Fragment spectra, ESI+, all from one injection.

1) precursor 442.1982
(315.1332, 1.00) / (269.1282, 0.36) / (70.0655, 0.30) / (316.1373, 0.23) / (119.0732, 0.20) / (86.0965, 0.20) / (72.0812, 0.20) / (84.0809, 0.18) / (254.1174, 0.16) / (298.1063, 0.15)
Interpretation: Likely formula C23H27N3O6 ([M+H]+, ion C23H28N3O6+). RT 1.9 min.
Annotated peaks: 70.0655 C4H8N+ | 72.0812 C4H10N+ | 84.0809 C5H10N+ | 86.0965 C5H12N+ | 254.1174 C16H16NO2+ | 269.1282 C16H17N2O2+ | 298.1063 C17H16NO4+ | 315.1332 C17H19N2O4+
Ranked candidates for C23H27N3O6 [M+H]+: CC(C)C1NC(=O)C(N)Cc2ccc(O)c(c2)Oc2ccc(cc2)CC(C(=O)O)NC1=O (in silico) 17% | other 83%

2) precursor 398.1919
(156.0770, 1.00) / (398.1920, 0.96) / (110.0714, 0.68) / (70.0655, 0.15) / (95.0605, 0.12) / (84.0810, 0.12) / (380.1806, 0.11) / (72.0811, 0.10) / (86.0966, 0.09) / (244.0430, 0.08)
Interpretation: Likely formula C18H27N3O7 ([M+H]+, ion C18H28N3O7+). RT 1.7 min.
Annotated peaks: 70.0655 C4H8N+ | 72.0811 C4H10N+ | 84.0810 C5H10N+ | 86.0966 C5H12N+ | 95.0605 C5H7N2+ | 110.0714 C5H8N3+ | 156.0770 C6H10N3O2+ | 380.1806 C18H26N3O6+ loss of H2O | 398.1920 precursor

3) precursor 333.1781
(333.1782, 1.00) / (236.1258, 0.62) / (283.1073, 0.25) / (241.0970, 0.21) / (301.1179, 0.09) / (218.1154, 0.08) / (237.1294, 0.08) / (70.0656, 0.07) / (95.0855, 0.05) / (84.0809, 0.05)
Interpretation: Likely formula C16H26N2O4 ([M+Na]+, ion C16H26N2NaO4+). RT 3.0 min.
Annotated peaks: 70.0656 C4H8N+ | 84.0809 C5H10N+ | 95.0855 C7H11+ | 218.1154 C11H17NNaO2+ | 236.1258 C11H19NNaO3+ loss of C5H7NO | 333.1782 precursor

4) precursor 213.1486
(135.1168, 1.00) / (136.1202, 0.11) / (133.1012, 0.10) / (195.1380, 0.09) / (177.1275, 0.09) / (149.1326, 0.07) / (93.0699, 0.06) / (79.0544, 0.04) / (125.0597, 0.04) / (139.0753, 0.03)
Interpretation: The ion is C12H21O3+. RT 2.2 min.
Annotated peaks: 79.0544 C6H7+ | 93.0699 C7H9+ | 133.1012 C10H13+ loss of C2H8O3 | 135.1168 C10H15+ loss of C2H6O3 | 149.1326 C11H17+ loss of CH2O2 + H2O | 177.1275 C12H17O+ loss of 2 H2O | 195.1380 C12H19O2+ loss of H2O

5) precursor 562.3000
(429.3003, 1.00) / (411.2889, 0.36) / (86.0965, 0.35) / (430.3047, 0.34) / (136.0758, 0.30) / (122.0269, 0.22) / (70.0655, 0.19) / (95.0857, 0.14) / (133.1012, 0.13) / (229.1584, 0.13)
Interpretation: The ion is C27H48NO9S+. Likely class: Steroids and steroid derivatives. RT 3.7 min.
Annotated peaks: 95.0857 C7H11+ | 133.1012 C10H13+ | 229.1584 C16H21O+ | 429.3003 C24H45O4S+

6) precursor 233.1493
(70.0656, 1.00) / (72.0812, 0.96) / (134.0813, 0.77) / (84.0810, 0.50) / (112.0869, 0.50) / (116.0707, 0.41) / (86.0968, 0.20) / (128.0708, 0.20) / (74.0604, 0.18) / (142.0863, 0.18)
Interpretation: Likely formula C10H20N2O4 ([M+H]+, ion C10H21N2O4+). Likely class: Carboxylic acids and derivatives. RT 0.5 min.
Annotated peaks: 70.0656 C4H8N+ | 72.0812 C4H10N+ | 74.0604 C3H8NO+ | 84.0810 C5H10N+ | 86.0968 C5H12N+ | 116.0707 C5H10NO2+ | 128.0708 C6H10NO2+ | 134.0813 C5H12NO3+ loss of C5H9NO | 142.0863 C7H12NO2+ loss of C3H9NO2

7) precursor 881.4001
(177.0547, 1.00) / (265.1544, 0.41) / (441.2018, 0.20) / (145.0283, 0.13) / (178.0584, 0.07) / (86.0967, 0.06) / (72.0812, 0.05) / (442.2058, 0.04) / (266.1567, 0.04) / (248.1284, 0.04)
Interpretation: The ion is C48H57N4O12+. RT 3.2 min.
Annotated peaks: 72.0812 C4H10N+ | 86.0967 C5H12N+ | 145.0283 C9H5O2+ | 177.0547 C10H9O3+ | 248.1284 C14H18NO3+ | 265.1544 C14H21N2O3+
Ranked candidates for C24H28N2O6 [2M+H]+: Diferuloyl putrescine, COc1cc(C=CC(=O)NCCCCNC(=O)C=Cc2ccc(O)c(OC)c2)ccc1O 30% | other 70%

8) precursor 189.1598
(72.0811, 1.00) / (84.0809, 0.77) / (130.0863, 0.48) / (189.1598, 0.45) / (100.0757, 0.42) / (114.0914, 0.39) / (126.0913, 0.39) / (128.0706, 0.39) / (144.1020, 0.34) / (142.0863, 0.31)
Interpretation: The ion is C9H21N2O2+. RT 0.3 min.
Annotated peaks: 72.0811 C4H10N+ | 84.0809 C5H10N+ | 100.0757 C5H10NO+ loss of C4H11NO | 114.0914 C6H12NO+ loss of C3H9NO | 126.0913 C7H12NO+ loss of C2H9NO | 130.0863 C6H12NO2+ loss of C3H9N | 144.1020 C7H14NO2+ loss of C2H7N | 189.1598 precursor

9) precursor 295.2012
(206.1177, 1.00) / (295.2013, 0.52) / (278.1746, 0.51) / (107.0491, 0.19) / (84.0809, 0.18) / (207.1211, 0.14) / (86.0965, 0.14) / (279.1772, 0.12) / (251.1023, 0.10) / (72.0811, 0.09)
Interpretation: The ion is C16H27N2O3+. RT 1.5 min.
Annotated peaks: 72.0811 C4H10N+ | 84.0809 C5H10N+ | 86.0965 C5H12N+ | 107.0491 C7H7O+ | 206.1177 C12H16NO2+ loss of C4H11NO | 278.1746 C16H24NO3+ loss of NH3 | 295.2013 precursor

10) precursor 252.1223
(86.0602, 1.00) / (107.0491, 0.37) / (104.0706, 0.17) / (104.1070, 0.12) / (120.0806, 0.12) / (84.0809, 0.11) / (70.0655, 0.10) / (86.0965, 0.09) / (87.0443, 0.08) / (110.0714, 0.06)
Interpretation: Likely formula C13H17NO4 ([M+H]+, ion C13H18NO4+). RT 1.8 min.
Annotated peaks: 70.0655 C4H8N+ | 84.0809 C5H10N+ | 86.0602 C4H8NO+ | 86.0965 C5H12N+ | 87.0443 C4H7O2+ | 104.0706 C4H10NO2+ | 104.1070 C5H14NO+ | 107.0491 C7H7O+ | 120.0806 C8H10N+
Ranked candidates for C13H17NO4 [M+H]+: O=C(O)CCCNC(=O)CCc1ccc(O)cc1 (in silico) 17% | other 83%

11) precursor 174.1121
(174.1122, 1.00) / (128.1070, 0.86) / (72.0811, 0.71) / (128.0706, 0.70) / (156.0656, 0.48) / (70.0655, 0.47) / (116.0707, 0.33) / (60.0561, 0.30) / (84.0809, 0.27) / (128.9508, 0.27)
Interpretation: Likely formula C8H15NO3 ([M+H]+, ion C8H16NO3+). RT 0.4 min.
Annotated peaks: 70.0655 C4H8N+ | 72.0811 C4H10N+ | 84.0809 C5H10N+ loss of C3H6O3 | 116.0707 C5H10NO2+ loss of C3H6O | 128.0706 C6H10NO2+ loss of C2H6O | 128.1070 C7H14NO+ loss of CH2O2 | 174.1122 precursor

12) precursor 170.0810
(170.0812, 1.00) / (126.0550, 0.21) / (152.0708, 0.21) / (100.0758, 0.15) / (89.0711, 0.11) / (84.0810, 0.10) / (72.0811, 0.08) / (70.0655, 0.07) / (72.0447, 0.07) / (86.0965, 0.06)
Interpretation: The ion is C8H12NO3+. RT 0.4 min.
Annotated peaks: 70.0655 C4H8N+ | 72.0447 C3H6NO+ loss of C5H6O2 | 72.0811 C4H10N+ loss of C4H2O3 | 84.0810 C5H10N+ loss of C3H2O3 | 86.0965 C5H12N+ loss of C3O3 | 100.0758 C5H10NO+ loss of C3H2O2 | 126.0550 C6H8NO2+ loss of C2H4O | 152.0708 C8H10NO2+ loss of H2O | 170.0812 precursor

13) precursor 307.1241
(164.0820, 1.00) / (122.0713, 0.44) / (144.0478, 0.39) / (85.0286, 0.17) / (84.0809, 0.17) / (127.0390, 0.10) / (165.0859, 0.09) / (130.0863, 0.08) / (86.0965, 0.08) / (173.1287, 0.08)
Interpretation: Likely formula C14H19N4O2S ([M]+, ion C14H19N4O2S+). RT 0.4 min.
Annotated peaks: 84.0809 C5H10N+ | 85.0286 C4H5O2+ | 86.0965 C5H12N+ | 122.0713 C6H8N3+ | 130.0863 C6H12NO2+ | 144.0478 C6H10NOS+ | 164.0820 C8H10N3O+
Ranked candidates for C14H19N4O2S [M]+: CC(=O)Nc1nc(C)ncc1C[n+]1csc(CCO)c1C (in silico) 20% | CC(=O)OCCc1sc[n+](Cc2cnc(C)nc2N)c1C 7% | other 73%

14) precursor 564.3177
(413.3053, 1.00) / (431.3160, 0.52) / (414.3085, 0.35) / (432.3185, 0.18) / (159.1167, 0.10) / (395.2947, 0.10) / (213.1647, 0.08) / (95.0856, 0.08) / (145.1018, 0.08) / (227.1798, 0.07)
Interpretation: Likely formula C27H46O9S ([M+NH4]+, ion C27H50NO9S+). RT 3.9 min.
Annotated peaks: 95.0856 C7H11+ | 145.1018 C11H13+ | 159.1167 C12H15+ | 213.1647 C16H21+ | 227.1798 C17H23+ | 395.2947 C24H43O2S+ | 413.3053 C24H45O3S+ | 431.3160 C24H47O4S+

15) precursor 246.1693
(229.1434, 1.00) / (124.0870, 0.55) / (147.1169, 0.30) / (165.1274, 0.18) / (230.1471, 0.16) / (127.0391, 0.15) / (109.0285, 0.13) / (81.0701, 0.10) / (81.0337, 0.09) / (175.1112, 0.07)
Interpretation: The ion is C12H24NO4+. RT 3.5 min.
Annotated peaks: 81.0337 C5H5O+ | 81.0701 C6H9+ | 109.0285 C6H5O2+ | 127.0391 C6H7O3+ | 147.1169 C11H15+ loss of CH9NO4 | 165.1274 C11H17O+ loss of CH7NO3 | 175.1112 C12H15O+ loss of H9NO3 | 229.1434 C12H21O4+ loss of NH3

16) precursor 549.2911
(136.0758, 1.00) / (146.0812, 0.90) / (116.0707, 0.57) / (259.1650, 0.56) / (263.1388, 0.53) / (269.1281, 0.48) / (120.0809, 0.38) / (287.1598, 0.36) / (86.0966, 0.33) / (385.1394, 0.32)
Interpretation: Likely formula C27H40N4O8 ([M+H]+, ion C27H41N4O8+). RT 2.6 min.
Annotated peaks: 86.0966 C5H12N+ | 116.0707 C5H10NO2+ | 120.0809 C8H10N+ | 136.0758 C8H10NO+ | 146.0812 C6H12NO3+ | 259.1650 C12H23N2O4+ | 263.1388 C14H19N2O3+ | 269.1281 C16H17N2O2+ | 287.1598 C13H23N2O5+

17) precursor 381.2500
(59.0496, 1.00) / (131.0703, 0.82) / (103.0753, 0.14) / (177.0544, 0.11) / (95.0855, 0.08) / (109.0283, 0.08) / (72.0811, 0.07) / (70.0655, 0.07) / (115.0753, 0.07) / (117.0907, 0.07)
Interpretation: Likely formula C18H36O8 ([M+H]+, ion C18H37O8+). Likely class: Organooxygen compounds. RT 3.4 min.
Annotated peaks: 59.0496 C3H7O+ | 95.0855 C7H11+ | 103.0753 C5H11O2+ | 109.0283 C6H5O2+ | 115.0753 C6H11O2+ | 117.0907 C6H13O2+ | 131.0703 C6H11O3+ | 177.0544 C10H9O3+
Ranked candidates for C18H36O8 [M+H]+: CC(O)COC(C)COC(C)COC(C)COC(C)COC(C)C(=O)O (in silico) 18% | CC(O)COC(C)COC(C)COC(C)C(=O)OC(C)COC(C)CO 5% | CC(O)COC(C)COC(C)COC(C)COC(C)COCCC(=O)O 3% | other 74%

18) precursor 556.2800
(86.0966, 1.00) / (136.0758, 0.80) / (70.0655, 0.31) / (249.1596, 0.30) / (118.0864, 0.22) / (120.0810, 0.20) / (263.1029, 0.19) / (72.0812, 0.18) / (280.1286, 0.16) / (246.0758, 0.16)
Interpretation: The ion is C28H38N5O7+. Likely class: Polypeptides. RT 2.5 min.
Annotated peaks: 70.0655 C4H8N+ | 72.0812 C4H10N+ | 86.0966 C5H12N+ | 118.0864 C5H12NO2+ | 120.0810 C8H10N+ | 136.0758 C8H10NO+ | 249.1596 C14H21N2O2+ | 263.1029 C13H15N2O4+ | 280.1286 C13H18N3O4+

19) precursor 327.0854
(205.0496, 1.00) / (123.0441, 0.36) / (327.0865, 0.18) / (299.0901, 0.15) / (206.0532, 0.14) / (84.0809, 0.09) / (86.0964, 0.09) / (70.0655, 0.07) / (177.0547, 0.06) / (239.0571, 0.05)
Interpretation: The ion is C18H15O6+. RT 2.3 min.
Annotated peaks: 123.0441 C7H7O2+ | 177.0547 C10H9O3+ | 205.0496 C11H9O4+ | 239.0571 C11H11O6+ loss of C7H4 | 299.0901 C17H15O5+ loss of CO | 327.0865 precursor

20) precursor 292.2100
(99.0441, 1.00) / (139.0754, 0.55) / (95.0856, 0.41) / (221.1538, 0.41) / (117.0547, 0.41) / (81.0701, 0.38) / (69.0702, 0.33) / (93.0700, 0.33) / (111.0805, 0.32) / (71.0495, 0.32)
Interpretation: The ion is C14H30NO5+. RT 2.8 min.
Annotated peaks: 69.0702 C5H9+ | 71.0495 C4H7O+ | 81.0701 C6H9+ | 93.0700 C7H9+ | 95.0856 C7H11+ | 99.0441 C5H7O2+ | 111.0805 C7H11O+ | 117.0547 C5H9O3+ | 139.0754 C8H11O2+ | 221.1538 C14H21O2+ loss of H9NO3

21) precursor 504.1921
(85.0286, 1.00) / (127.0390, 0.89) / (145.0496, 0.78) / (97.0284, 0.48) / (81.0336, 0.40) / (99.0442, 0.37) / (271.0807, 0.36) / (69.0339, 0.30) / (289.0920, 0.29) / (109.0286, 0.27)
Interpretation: The ion is C18H34NO15+. RT 0.3 min.
Annotated peaks: 69.0339 C4H5O+ | 81.0336 C5H5O+ | 85.0286 C4H5O2+ | 97.0284 C5H5O2+ | 99.0442 C5H7O2+ | 109.0286 C6H5O2+ | 127.0390 C6H7O3+ | 145.0496 C6H9O4+ | 271.0807 C12H15O7+

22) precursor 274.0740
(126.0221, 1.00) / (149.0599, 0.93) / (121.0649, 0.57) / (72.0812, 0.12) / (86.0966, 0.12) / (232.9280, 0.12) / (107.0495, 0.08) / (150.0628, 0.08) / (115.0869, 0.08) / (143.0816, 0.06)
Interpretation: Likely formula C11H15NO5S ([M+H]+, ion C11H16NO5S+). RT 1.0 min.
Annotated peaks: 72.0812 C4H10N+ | 86.0966 C5H12N+ | 107.0495 C7H7O+ | 121.0649 C8H9O+ | 126.0221 C2H8NO3S+ | 149.0599 C9H9O2+
Ranked candidates for C11H15NO5S [M+H]+: O=C(CCc1cccc(O)c1)NCCS(=O)(=O)O (in silico) 19% | other 81%

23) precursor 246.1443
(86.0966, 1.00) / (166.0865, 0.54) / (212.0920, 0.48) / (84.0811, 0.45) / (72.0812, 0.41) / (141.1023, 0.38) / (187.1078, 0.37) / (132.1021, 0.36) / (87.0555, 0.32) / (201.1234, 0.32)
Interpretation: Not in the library, but it fragments like aspartylleucine (CC(C)CC(NC(=O)C(N)CC(=O)O)C(=O)O) offset by -0.9840 = +HN -O. Likely C10H19N3O4, observed as [M+H]+. The formula is firmer than the structure. RT 0.6 min.
Annotated peaks: 72.0812 C4H10N+ | 84.0811 C5H10N+ | 86.0966 C5H12N+ | 87.0555 C3H7N2O+ | 132.1021 C6H14NO2+ | 141.1023 C7H13N2O+ | 166.0865 C9H12NO2+ loss of CH8N2O2 | 187.1078 C8H15N2O3+ loss of C2H5NO | 201.1234 C9H17N2O3+ loss of CH3NO

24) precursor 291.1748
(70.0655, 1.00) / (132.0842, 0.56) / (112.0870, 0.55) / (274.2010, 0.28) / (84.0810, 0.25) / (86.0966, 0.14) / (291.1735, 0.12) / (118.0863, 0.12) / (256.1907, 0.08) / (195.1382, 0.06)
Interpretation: Likely formula C13H26N2O3S ([M+H]+, ion C13H27N2O3S+). Likely class: Carboxylic acids and derivatives. RT 1.8 min.
Annotated peaks: 70.0655 C4H8N+ | 84.0810 C5H10N+ | 86.0966 C5H12N+ | 118.0863 C5H12NO2+ | 132.0842 C6H14NS+ | 195.1382 C12H19O2+ loss of CH8N2OS | 291.1735 precursor

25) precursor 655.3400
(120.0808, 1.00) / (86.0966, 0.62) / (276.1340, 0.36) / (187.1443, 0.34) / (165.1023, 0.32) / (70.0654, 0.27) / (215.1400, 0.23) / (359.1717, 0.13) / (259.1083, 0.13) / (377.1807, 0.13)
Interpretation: Likely formula C33H46N6O8 ([M+H]+, ion C33H47N6O8+). RT 3.0 min.
Annotated peaks: 70.0654 C4H8N+ | 86.0966 C5H12N+ | 120.0808 C8H10N+ | 165.1023 C9H13N2O+ | 187.1443 C9H19N2O2+ | 215.1400 C10H19N2O3+ | 259.1083 C14H15N2O3+ | 276.1340 C14H18N3O3+

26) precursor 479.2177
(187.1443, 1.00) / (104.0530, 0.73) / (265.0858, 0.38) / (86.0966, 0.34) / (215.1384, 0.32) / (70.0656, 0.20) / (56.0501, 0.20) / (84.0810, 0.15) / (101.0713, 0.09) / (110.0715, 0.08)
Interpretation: Likely formula C19H34N4O8S ([M+H]+, ion C19H35N4O8S+). RT 1.4 min.
Annotated peaks: 56.0501 C3H6N+ | 70.0656 C4H8N+ | 84.0810 C5H10N+ | 86.0966 C5H12N+ | 101.0713 C4H9N2O+ | 104.0530 C4H10NS+ | 110.0715 C5H8N3+ | 187.1443 C9H19N2O2+ | 215.1384 C10H19N2O3+ | 265.0858 C9H17N2O5S+

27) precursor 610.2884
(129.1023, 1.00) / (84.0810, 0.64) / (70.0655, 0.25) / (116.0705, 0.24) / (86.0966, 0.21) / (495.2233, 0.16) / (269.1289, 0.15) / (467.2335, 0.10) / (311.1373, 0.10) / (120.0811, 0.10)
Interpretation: Likely formula C31H39N5O8 ([M+H]+, ion C31H40N5O8+). Likely class: Carboxylic acids and derivatives. RT 2.4 min.
Annotated peaks: 70.0655 C4H8N+ | 84.0810 C5H10N+ | 86.0966 C5H12N+ | 116.0705 C5H10NO2+ | 120.0811 C8H10N+ | 129.1023 C6H13N2O+ | 269.1289 C16H17N2O2+ | 467.2335 C30H31N2O3+ | 495.2233 C26H31N4O6+

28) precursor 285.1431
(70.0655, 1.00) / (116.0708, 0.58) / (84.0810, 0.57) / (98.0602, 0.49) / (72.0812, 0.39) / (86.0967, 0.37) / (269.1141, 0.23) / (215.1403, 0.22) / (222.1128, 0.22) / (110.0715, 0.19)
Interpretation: The ion is C13H21N2O5+. RT 0.6 min.
Annotated peaks: 70.0655 C4H8N+ | 72.0812 C4H10N+ | 84.0810 C5H10N+ | 86.0967 C5H12N+ | 98.0602 C5H8NO+ | 116.0708 C5H10NO2+ | 215.1403 C10H19N2O3+ loss of C3H2O2 | 222.1128 C12H16NO3+ loss of CH5NO2 | 269.1141 C12H17N2O5+ loss of CH4

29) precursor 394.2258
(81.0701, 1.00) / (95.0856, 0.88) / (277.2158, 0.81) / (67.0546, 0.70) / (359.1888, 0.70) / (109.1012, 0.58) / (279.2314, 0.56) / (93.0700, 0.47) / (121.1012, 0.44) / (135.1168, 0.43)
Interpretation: Likely formula C18H32O6S ([M+NH4]+, ion C18H36NO6S+). Likely class: Fatty Acyls. RT 4.0 min.
Annotated peaks: 67.0546 C5H7+ | 81.0701 C6H9+ | 93.0700 C7H9+ | 95.0856 C7H11+ | 109.1012 C8H13+ | 135.1168 C10H15+ | 359.1888 C18H31O5S+ loss of H2O + NH3

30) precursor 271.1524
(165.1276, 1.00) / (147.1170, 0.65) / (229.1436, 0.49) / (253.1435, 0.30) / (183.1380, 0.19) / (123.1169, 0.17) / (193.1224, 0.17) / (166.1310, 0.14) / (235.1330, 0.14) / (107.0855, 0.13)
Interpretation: Likely formula C14H22O5 ([M+H]+, ion C14H23O5+). RT 3.2 min.
Annotated peaks: 107.0855 C8H11+ | 123.1169 C9H15+ | 147.1170 C11H15+ | 165.1276 C11H17O+ | 183.1380 C11H19O2+ loss of C3H4O3 | 193.1224 C12H17O2+ loss of C2H6O3 | 229.1436 C12H21O4+ loss of C2H2O | 235.1330 C14H19O3+ loss of 2 H2O | 253.1435 C14H21O4+ loss of H2O

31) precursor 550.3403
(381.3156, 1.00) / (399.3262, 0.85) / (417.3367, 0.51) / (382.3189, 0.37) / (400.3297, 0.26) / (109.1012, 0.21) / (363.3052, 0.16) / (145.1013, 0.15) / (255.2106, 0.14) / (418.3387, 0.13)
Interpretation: Likely formula C27H48O8S ([M+NH4]+, ion C27H52NO8S+). RT 3.9 min.
Annotated peaks: 109.1012 C8H13+ | 145.1013 C11H13+ | 255.2106 C19H27+ | 363.3052 C24H43S+ | 381.3156 C24H45OS+ | 399.3262 C24H47O2S+ | 417.3367 C24H49O3S+
Ranked candidates for C27H48O8S [M+NH4]+: CC(CCCC(C)(O)COS(=O)(=O)O)C1CCC2C3C(O)CC4CC(O)CCC4(C)C3CC(O)C12C 14% | 5b-Cyprinol sulfate, CC(CCCC(CO)COS(=O)(=O)O)C1CCC2C3C(O)CC4CC(O)CCC4(C)C3CC(O)C12C 6% | CC(CO)C(CCC(C)C1CCC2C3C(O)CC4CC(O)CCC4(C)C3CC(O)C12C)OS(=O)(=O)O (in silico) 3% | other 77%

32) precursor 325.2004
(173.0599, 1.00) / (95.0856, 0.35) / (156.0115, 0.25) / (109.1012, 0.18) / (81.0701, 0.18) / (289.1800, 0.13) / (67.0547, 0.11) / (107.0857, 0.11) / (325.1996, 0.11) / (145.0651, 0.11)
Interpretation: The ion is C18H29O5+. RT 3.6 min.
Annotated peaks: 67.0547 C5H7+ | 81.0701 C6H9+ | 95.0856 C7H11+ | 107.0857 C8H11+ | 109.1012 C8H13+ | 145.0651 C10H9O+ | 173.0599 C11H9O2+ | 289.1800 C18H25O3+ loss of 2 H2O | 325.1996 precursor

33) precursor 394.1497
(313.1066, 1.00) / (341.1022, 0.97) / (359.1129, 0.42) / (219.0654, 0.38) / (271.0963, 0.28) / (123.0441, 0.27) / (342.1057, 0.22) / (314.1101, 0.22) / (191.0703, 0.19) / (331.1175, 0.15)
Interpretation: Likely formula C19H20O8 ([M+NH4]+, ion C19H24NO8+). RT 2.7 min.
Annotated peaks: 123.0441 C7H7O2+ | 191.0703 C11H11O3+ | 219.0654 C12H11O4+ | 271.0963 C16H15O4+ | 313.1066 C18H17O5+ loss of CH7NO3 | 331.1175 C18H19O6+ loss of CH5NO2 | 341.1022 C19H17O6+ loss of 2 H2O + NH3 | 359.1129 C19H19O7+ loss of H2O + NH3

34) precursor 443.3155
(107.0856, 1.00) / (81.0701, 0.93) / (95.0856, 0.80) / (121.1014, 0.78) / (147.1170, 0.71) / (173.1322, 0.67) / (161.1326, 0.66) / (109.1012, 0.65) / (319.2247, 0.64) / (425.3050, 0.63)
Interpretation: The ion is C28H43O4+. RT 3.9 min.
Annotated peaks: 81.0701 C6H9+ | 95.0856 C7H11+ | 107.0856 C8H11+ | 109.1012 C8H13+ | 147.1170 C11H15+ | 161.1326 C12H17+ | 173.1322 C13H17+ | 319.2247 C20H31O3+ | 425.3050 C28H41O3+ loss of H2O

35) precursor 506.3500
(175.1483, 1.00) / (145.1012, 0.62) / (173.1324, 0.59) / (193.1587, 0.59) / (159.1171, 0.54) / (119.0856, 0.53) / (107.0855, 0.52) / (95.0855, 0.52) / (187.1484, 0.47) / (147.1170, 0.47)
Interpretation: Precursor ion composition C29H48NO6+; no structure assigned. RT 3.7 min.
Annotated peaks: 95.0855 C7H11+ | 107.0855 C8H11+ | 119.0856 C9H11+ | 145.1012 C11H13+ | 147.1170 C11H15+ | 159.1171 C12H15+ | 173.1324 C13H17+ | 175.1483 C13H19+ | 187.1484 C14H19+ | 193.1587 C13H21O+

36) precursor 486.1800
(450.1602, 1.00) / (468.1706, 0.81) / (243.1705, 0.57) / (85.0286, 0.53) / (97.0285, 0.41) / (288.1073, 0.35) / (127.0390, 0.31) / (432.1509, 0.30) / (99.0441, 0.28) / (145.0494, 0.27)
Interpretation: The ion is C18H32NO14+. RT 0.3 min.
Annotated peaks: 85.0286 C4H5O2+ | 97.0285 C5H5O2+ | 99.0441 C5H7O2+ | 127.0390 C6H7O3+ | 145.0494 C6H9O4+ | 288.1073 C12H18NO7+ | 432.1509 C18H26NO11+ loss of 3 H2O | 450.1602 C18H28NO12+ loss of 2 H2O | 468.1706 C18H30NO13+ loss of H2O

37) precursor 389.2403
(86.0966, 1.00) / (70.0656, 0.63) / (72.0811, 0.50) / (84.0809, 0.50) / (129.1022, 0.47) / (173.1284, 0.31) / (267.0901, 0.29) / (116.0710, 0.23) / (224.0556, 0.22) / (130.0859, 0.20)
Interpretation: Likely formula C17H32N4O6 ([M+H]+, ion C17H33N4O6+). RT 2.1 min.
Annotated peaks: 70.0656 C4H8N+ | 72.0811 C4H10N+ | 84.0809 C5H10N+ | 86.0966 C5H12N+ | 116.0710 C5H10NO2+ | 129.1022 C6H13N2O+ | 130.0859 C6H12NO2+ | 173.1284 C8H17N2O2+

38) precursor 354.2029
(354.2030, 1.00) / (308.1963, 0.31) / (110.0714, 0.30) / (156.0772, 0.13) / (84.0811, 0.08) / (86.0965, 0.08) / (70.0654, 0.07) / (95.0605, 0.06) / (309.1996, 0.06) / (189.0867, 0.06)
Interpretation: Likely formula C17H27N3O5 ([M+H]+, ion C17H28N3O5+). RT 1.4 min.
Annotated peaks: 70.0654 C4H8N+ | 84.0811 C5H10N+ | 86.0965 C5H12N+ | 95.0605 C5H7N2+ | 110.0714 C5H8N3+ | 156.0772 C6H10N3O2+ | 189.0867 C7H13N2O4+ | 308.1963 C16H26N3O3+ loss of CH2O2 | 354.2030 precursor

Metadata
Organism: Mus musculus
Mass spectrometer: Q Exactive
Preparation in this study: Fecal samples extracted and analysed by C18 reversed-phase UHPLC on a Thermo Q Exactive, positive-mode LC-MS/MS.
Strain: C57BL/6N
Material: feces
Latitude and longitude as deposited: 42.06 N, 87.67 W
Treatment: control (no sleep disruption)
Medium: regular chow diet
Method: C18 RP UHPLC, Q Exactive, positive mode
Time: day 4 of sleep disruption
Study: ONR MouseStudy
